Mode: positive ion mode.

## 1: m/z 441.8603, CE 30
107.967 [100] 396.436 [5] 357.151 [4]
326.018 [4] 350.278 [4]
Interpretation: No confident match or formula. Observed at 17.6 min.

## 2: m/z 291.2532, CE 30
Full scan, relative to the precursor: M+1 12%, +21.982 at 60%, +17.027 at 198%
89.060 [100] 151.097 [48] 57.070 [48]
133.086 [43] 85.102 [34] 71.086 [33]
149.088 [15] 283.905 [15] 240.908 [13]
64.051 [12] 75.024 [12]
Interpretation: The ion is C16H35O4+. Likely class: Organooxygen compounds. Observed at 17.8 min.
Annotated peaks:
  151.097 C6H15O4+
  85.102 C6H13+
  71.086 C5H11+
  57.070 C4H9+

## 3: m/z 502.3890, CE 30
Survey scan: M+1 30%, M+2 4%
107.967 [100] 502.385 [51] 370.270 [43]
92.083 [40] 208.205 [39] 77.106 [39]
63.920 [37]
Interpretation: No confident match or formula. Observed at 17.4 min.

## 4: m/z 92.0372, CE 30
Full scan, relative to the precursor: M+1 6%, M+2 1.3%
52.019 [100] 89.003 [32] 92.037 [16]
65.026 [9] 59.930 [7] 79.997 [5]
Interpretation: Unknown. Observed at 17.5 min.

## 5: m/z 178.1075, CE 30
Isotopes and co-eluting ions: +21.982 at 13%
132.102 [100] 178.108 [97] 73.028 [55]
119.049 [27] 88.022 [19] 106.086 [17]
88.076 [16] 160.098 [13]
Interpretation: The ion is C7H16NO4+. Observed at 17.5 min.
Annotated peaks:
  178.108 C7H16NO4+ (precursor)
  132.102 C6H14NO2+ (CH2O2 lost)
  106.086 C4H12NO2+ (C3H4O2 lost)
  88.076 C4H10NO+ (C3H6O3 lost)
  73.028 C3H5O2+
Possible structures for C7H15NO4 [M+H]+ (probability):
  2-[bis(2-hydroxyethyl)amino]ethyl formate, O=COCCN(CCO)CCO: 0.21
  other: 0.79

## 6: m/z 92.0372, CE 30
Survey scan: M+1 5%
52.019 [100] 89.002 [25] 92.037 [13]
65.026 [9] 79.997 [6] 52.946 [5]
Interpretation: Unknown. Observed at 17.2 min.

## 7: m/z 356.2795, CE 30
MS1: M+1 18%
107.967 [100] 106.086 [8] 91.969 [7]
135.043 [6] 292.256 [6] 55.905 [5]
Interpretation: Not annotated. Observed at 17.6 min.

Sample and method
MS platform: Thermo Q Exactive Orbitrap
Run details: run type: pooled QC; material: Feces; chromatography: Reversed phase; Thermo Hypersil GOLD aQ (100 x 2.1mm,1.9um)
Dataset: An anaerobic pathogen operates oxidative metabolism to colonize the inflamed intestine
